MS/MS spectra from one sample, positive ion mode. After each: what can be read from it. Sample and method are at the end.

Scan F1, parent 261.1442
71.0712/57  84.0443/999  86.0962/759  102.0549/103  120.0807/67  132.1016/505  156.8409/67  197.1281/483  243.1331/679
Ion C11H21N2O5+, likely [M+H]+ of C11H20N2O5; structure open. Likely class: Carboxylic acids and derivatives. Confidence 0.97. Retention 147 s.
Candidates for C11H20N2O5 [M+H]+, with the chance of each: 0.43 glutamylisoleucine, CCC(C)C(NC(=O)C(N)CCC(=O)O)C(=O)O; 0.03 Glu-Leu, CC(C)CC(NC(=O)C(N)CCC(=O)O)C(=O)O; 0.03 gamma-Glu-Ile, CCC(C)C(NC(=O)CCC(N)C(=O)O)C(=O)O; 0.51 other
Peak formulas, by exact mass: 243.1331 = C11H19N2O4+ (H2O lost); 197.1281 = C10H17N2O2+ (CH2O2 + H2O lost); 132.1016 = C6H14NO2+ (C5H7NO3 lost); 120.0807 = C8H10N+ (C3H11NO5 lost); 102.0549 = C4H8NO2+ (C7H13NO3 lost); 86.0962 = C5H12N+ (C6H9NO5 lost); 84.0443 = C4H6NO+ (C7H15NO4 lost)

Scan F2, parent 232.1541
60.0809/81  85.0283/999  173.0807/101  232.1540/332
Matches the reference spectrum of CAR 4:0: C11H22NO4, ion [M]+. The spectrum gives chain length, not branching or attachment site. Retention 147 s.
Peak formulas, by exact mass: 232.1540 = C11H22NO4+ (precursor); 173.0807 = C8H13O4+ (C3H9N lost); 85.0283 = C4H5O2+ (C7H17NO2 lost); 60.0809 = C3H10N+ (C8H12O4 lost)

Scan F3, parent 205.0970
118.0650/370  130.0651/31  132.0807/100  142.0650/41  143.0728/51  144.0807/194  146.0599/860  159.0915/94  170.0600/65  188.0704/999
C11H12N2O2, seen as [M+H]+. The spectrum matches Tryptophan, NC(Cc1c[nH]c2ccccc12)C(=O)O (MSI level 2). Retention 152 s.
Peak formulas, by exact mass: 188.0704 = C11H10NO2+ (NH3 lost); 170.0600 = C11H8NO+ (H2O + NH3 lost); 159.0915 = C10H11N2+ tryptophan immonium; 146.0599 = C9H8NO+ (C2H5NO lost); 144.0807 = C10H10N+ (CH3NO2 lost); 142.0650 = C10H8N+ (CH5NO2 lost); 132.0807 = C9H10N+ (piece *Cc1c[nH]c2ccccc12); 130.0651 = C9H8N+ indolylmethyl (quinolinium); 118.0650 = C8H8N+ (piece *c1c[nH]c2ccccc12)

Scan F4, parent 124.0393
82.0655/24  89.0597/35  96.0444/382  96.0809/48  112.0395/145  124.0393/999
Ion C6H6NO2+, likely [M+H]+ of C6H5NO2; structure open. Confidence 0.98. Retention 155 s.
Candidates for C6H5NO2 [M+H]+, with the chance of each: 0.27 Picolinic acid, O=C(O)c1ccccn1; 0.05 Isonicotinic acid, O=C(O)c1ccncc1; 0.68 other
Peak formulas, by exact mass: 124.0393 = C6H6NO2+ (precursor); 96.0444 = C5H6NO+ (CO lost)

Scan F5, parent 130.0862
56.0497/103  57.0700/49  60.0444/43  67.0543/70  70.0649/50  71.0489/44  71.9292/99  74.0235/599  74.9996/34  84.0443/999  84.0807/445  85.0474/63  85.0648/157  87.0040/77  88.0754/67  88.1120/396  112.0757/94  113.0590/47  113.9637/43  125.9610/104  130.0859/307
Ion formula C6H12NO2+; adduct and structure open. Likely class: Carboxylic acids and derivatives. Confidence 1.00. Retention 160 s.
Candidates for C6H13NO3 [M+H-H2O]+, with the chance of each: 0.10 Hydroxyisoleucine, CC(O)C(C)C(N)C(=O)O; 0.05 2-amino-4-hydroxyhexanoic acid, CCC(O)CC(N)C(=O)O; 0.85 other
Peak formulas, by exact mass: 130.0859 = C6H12NO2+ (precursor); 113.0590 = C6H9O2+ (NH3 lost); 112.0757 = C6H10NO+ (H2O lost); 88.0754 = C4H10NO+ (C2H2O lost); 85.0648 = C5H9O+ (CH3NO lost); 84.0807 = C5H10N+ (CH2O2 lost); 84.0443 = C4H6NO+ (C2H6O lost); 74.0235 = C2H4NO2+ (C4H8 lost); 71.0489 = C4H7O+ (C2H5NO lost); 70.0649 = C4H8N+ (C2H4O2 lost); 67.0543 = C5H7+ (CH5NO2 lost); 60.0444 = C2H6NO+ (C4H6O lost); 57.0700 = C4H9+ (C2H3NO2 lost); 56.0497 = C3H6N+ (C3H6O2 lost)

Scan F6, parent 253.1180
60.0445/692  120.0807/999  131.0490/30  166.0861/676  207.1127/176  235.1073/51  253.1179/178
Tentative: Ser-phe (C12H16N2O4, [M+H]+), NC(CO)C(=O)NC(Cc1ccccc1)C(=O)O, or a close isomer. Class: Carboxylic acids and derivatives. Retention 167 s.
Peak formulas, by exact mass: 253.1179 = C12H17N2O4+ (precursor); 235.1073 = C12H15N2O3+ (H2O lost); 207.1127 = C11H15N2O2+ (CH2O2 lost); 166.0861 = C9H12NO2+ (C3H5NO2 lost); 131.0490 = C9H7O+ (C3H10N2O3 lost); 120.0807 = C8H10N+ (C4H7NO4 lost); 60.0445 = C2H6NO+ (C10H11NO3 lost)

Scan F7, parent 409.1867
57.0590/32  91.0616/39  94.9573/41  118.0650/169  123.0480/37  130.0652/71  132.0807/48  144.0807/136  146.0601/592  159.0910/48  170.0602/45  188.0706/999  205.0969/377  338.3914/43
Ion formula C22H25N4O4+; adduct and structure open. Likely class: Indoles and derivatives. Confidence 0.99. Retention 171 s.
Candidates for C11H12N2O2 [2M+H]+, with the chance of each: 0.30 Tryptophan, NC(Cc1c[nH]c2ccccc12)C(=O)O; 0.70 other
Peak formulas, by exact mass: 205.0969 = C11H13N2O2+; 188.0706 = C11H10NO2+; 170.0602 = C11H8NO+; 159.0910 = C10H11N2+; 146.0601 = C9H8NO+; 144.0807 = C10H10N+; 132.0807 = C9H10N+; 130.0652 = C9H8N+; 118.0650 = C8H8N+

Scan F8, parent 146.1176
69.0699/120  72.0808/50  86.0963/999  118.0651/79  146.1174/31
Ion formula C7H16NO2+; adduct and structure open. Likely class: Carboxylic acids and derivatives. Confidence 1.00. Retention 179 s.
Peak formulas, by exact mass: 146.1174 = C7H16NO2+ (precursor); 86.0963 = C5H12N+ (C2H4O2 lost); 72.0808 = C4H10N+ (C3H6O2 lost); 69.0699 = C5H9+ (C2H7NO2 lost)

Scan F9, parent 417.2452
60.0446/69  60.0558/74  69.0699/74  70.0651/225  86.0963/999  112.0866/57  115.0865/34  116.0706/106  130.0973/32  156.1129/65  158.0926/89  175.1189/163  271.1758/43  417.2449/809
Ion C17H33N6O6+, likely [M+H]+ of C17H32N6O6; structure open. Likely class: Polypeptides. Confidence 1.00. Retention 182 s.
Peak formulas, by exact mass: 417.2449 = C17H33N6O6+ (precursor); 271.1758 = C12H23N4O3+ (C5H10N2O3 lost); 175.1189 = C6H15N4O2+; 158.0926 = C6H12N3O2+; 156.1129 = C7H14N3O+; 116.0706 = C5H10NO2+; 112.0866 = C5H10N3+; 86.0963 = C5H12N+; 70.0651 = C4H8N+; 69.0699 = C5H9+; 60.0446 = C2H6NO+

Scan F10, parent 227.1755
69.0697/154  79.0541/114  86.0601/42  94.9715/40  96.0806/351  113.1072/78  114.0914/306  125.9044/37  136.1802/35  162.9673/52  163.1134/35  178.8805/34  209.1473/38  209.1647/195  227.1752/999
Ion formula C12H23N2O2+; adduct and structure open. Confidence 0.99. Retention 185 s.
Peak formulas, by exact mass: 227.1752 = C12H23N2O2+ (precursor); 209.1647 = C12H21N2O+ (H2O lost); 114.0914 = C6H12NO+ (C6H11NO lost); 113.1072 = C6H13N2+ (C6H10O2 lost); 96.0806 = C6H10N+ (C6H13NO2 lost); 86.0601 = C4H8NO+ (C8H15NO lost); 79.0541 = C6H7+ (C6H16N2O2 lost); 69.0697 = C5H9+ (C7H14N2O2 lost)

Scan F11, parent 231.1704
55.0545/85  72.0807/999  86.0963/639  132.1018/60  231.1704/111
C11H22N2O3, seen as [M+H]+. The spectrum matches ValylIsoleucine, C(C)(C)C(N)C(=O)NC(C(=O)O)C(C)CC (MSI level 2). Isomers are not excluded. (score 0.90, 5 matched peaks). Retention 186 s.
Peak formulas, by exact mass: 231.1704 = C11H23N2O3+ (precursor); 132.1018 = C6H14NO2+ (C5H9NO lost); 86.0963 = C5H12N+ (C6H11NO3 lost); 72.0807 = C4H10N+ (C7H13NO3 lost); 55.0545 = C4H7+ (C7H16N2O3 lost)

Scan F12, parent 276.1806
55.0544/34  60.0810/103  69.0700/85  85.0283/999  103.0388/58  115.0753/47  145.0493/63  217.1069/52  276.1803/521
Lipid: CAR 6:0;O (C13H25NO5, [M+H]+). Retention 186 s.
Peak formulas, by exact mass: 276.1803 = C13H26NO5+ (precursor); 217.1069 = C10H17O5+ (C3H9N lost); 145.0493 = C6H9O4+ (C7H17NO lost); 115.0753 = C6H11O2+ (C7H15NO3 lost); 103.0388 = C4H7O3+ (C9H19NO2 lost); 85.0283 = C4H5O2+ (C9H21NO3 lost); 69.0700 = C5H9+; 60.0810 = C3H10N+

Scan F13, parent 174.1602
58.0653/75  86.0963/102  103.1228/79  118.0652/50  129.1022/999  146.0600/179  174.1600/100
Ion formula C8H20N3O+; adduct and structure open. Confidence 1.00. Retention 186 s.
Candidates for C8H19N3O [M+H]+, with the chance of each: 0.20 1-[3-(dimethylamino)propyl]-3-ethylurea, CCNC(=O)NCCCN(C)C; 0.80 other
Peak formulas, by exact mass: 174.1600 = C8H20N3O+ (precursor); 129.1022 = C6H13N2O+ (C2H7N lost); 103.1228 = C5H15N2+ (C3H5NO lost); 86.0963 = C5H12N+ (C3H8N2O lost); 58.0653 = C3H8N+ (C5H12N2O lost)

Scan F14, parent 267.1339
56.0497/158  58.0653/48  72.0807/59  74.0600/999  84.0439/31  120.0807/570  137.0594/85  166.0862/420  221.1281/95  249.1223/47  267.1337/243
Level 2: H-Thr-Phe-OH | C13H18N2O4 | [M+H]+ | CC(O)C(N)C(=O)NC(Cc1ccccc1)C(=O)O. (Carboxylic acids and derivatives). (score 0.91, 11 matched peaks). Retention 186 s.
Peak formulas, by exact mass: 267.1337 = C13H19N2O4+ (precursor); 249.1223 = C13H17N2O3+ (H2O lost); 221.1281 = C12H17N2O2+ (CH2O2 lost); 166.0862 = C9H12NO2+ (piece *NC(Cc1ccccc1)C(=O)O); 137.0594 = C8H9O2+ (C5H10N2O2 lost); 120.0807 = C8H10N+ phenylalanine immonium; 84.0439 = C4H6NO+ (C9H13NO3 lost); 74.0600 = C3H8NO+ (C10H11NO3 lost); 72.0807 = C4H10N+ (C9H9NO4 lost); 58.0653 = C3H8N+; 56.0497 = C3H6N+

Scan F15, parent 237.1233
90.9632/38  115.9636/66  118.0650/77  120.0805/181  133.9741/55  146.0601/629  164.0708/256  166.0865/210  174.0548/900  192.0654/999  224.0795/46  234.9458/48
Ion formula probably C12H17N2O3+. Confidence 0.66. Retention 187 s.
Peak formulas, by exact mass: 192.0654 = C10H10NO3+ (C2H7N lost); 174.0548 = C10H8NO2+ (C2H9NO lost); 166.0865 = C9H12NO2+ (C3H5NO lost); 164.0708 = C9H10NO2+ (C3H7NO lost); 146.0601 = C9H8NO+ (C3H9NO2 lost); 120.0805 = C8H10N+ (C4H7NO3 lost); 118.0650 = C8H8N+ (C4H9NO3 lost)

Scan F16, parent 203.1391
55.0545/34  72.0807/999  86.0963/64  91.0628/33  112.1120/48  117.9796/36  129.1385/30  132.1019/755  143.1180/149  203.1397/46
Ion C9H19N2O3+, likely [M+H]+ of C9H18N2O3; structure open. Likely class: Carboxylic acids and derivatives. Confidence 0.97. Retention 187 s.
Candidates for C9H18N2O3 [M+H]+, with the chance of each: 0.15 COC(=O)C(NC(=O)C(C)N)C(C)C (in silico); 0.85 other
Peak formulas, by exact mass: 203.1397 = C9H19N2O3+ (precursor); 143.1180 = C7H15N2O+ (C2H4O2 lost); 132.1019 = C6H14NO2+ (C3H5NO lost); 112.1120 = C7H14N+ (C2H5NO3 lost); 86.0963 = C5H12N+ (C4H7NO3 lost); 72.0807 = C4H10N+ (C5H9NO3 lost)

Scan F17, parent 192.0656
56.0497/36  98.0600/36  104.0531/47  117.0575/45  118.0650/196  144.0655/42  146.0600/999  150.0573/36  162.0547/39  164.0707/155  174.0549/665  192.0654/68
Ion formula C10H10NO3+; adduct and structure open. Confidence 1.00. Possibly an in-source product of F15. Retention 189 s.
Peak formulas, by exact mass: 192.0654 = C10H10NO3+ (precursor); 174.0549 = C10H8NO2+ (H2O lost); 164.0707 = C9H10NO2+ (CO lost); 146.0600 = C9H8NO+ (CH2O2 lost); 118.0650 = C8H8N+ (C2H2O3 lost)

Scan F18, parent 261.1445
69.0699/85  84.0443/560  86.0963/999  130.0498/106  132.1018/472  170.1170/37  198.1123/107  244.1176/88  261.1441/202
Neutral formula C11H20N2O5 ([M+H]+); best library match gamma-Glutamylleucine, SMILES CC(C)CC(N=C(O)CCC(N)C(=O)O)C(=O)O. No standard was run, so an isomer is possible. (Carboxylic acids and derivatives). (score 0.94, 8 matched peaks). Retention 190 s.
Peak formulas, by exact mass: 261.1441 = C11H21N2O5+ (precursor); 244.1176 = C11H18NO5+ (NH3 lost); 198.1123 = C10H16NO3+ (CH5NO2 lost); 170.1170 = C9H16NO2+ (C2H5NO3 lost); 132.1018 = C6H14NO2+ (C5H7NO3 lost); 130.0498 = C5H8NO3+ (C6H13NO2 lost); 86.0963 = C5H12N+ (C6H9NO5 lost); 84.0443 = C4H6NO+ (C7H15NO4 lost)

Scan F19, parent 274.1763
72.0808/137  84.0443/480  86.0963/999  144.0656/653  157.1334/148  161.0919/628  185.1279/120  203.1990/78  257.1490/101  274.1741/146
Ion C12H24N3O4+, likely [M+H]+ of C12H23N3O4; structure open. Likely class: Carboxylic acids and derivatives. Confidence 0.98. Retention 192 s.
Candidates for C12H23N3O4 [M+H]+, with the chance of each: 0.13 COC(=O)C(CCC(N)=O)NC(=O)C(N)CC(C)C (in silico); 0.05 CCC(C)C(N)C(=O)NC(CCC(N)=O)C(=O)OC (in silico); 0.82 other
Peak formulas, by exact mass: 274.1741 = C12H24N3O4+ (precursor); 257.1490 = C12H21N2O4+ (NH3 lost); 185.1279 = C9H17N2O2+ (C3H7NO2 lost); 161.0919 = C6H13N2O3+ (C6H11NO lost); 157.1334 = C8H17N2O+ (C4H7NO3 lost); 144.0656 = C6H10NO3+ (C6H14N2O lost); 86.0963 = C5H12N+ (C7H12N2O4 lost); 84.0443 = C4H6NO+ (C8H18N2O3 lost); 72.0808 = C4H10N+

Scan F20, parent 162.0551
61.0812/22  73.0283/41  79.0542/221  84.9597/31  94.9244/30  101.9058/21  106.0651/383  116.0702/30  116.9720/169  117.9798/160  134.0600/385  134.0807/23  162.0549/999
Ion formula C9H8NO2+; adduct and structure open. Confidence 0.96. Retention 193 s.
Peak formulas, by exact mass: 162.0549 = C9H8NO2+ (precursor); 134.0600 = C8H8NO+ (CO lost); 106.0651 = C7H8N+ (C2O2 lost); 79.0542 = C6H7+ (C3HNO2 lost); 73.0283 = C3H5O2+ (C6H3N lost)

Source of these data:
Organism: Mus musculus
Acquired on: Q Exactive
Preparation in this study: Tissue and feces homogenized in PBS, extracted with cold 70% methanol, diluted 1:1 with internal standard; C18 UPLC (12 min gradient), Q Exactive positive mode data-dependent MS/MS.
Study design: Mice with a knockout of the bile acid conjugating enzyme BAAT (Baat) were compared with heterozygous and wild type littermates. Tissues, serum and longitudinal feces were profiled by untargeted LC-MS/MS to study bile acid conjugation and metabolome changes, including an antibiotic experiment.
Material: feces
Extract: 70% methanol
Genotype: wild type
Project: BAAT knockout mouse metabolome
Accession: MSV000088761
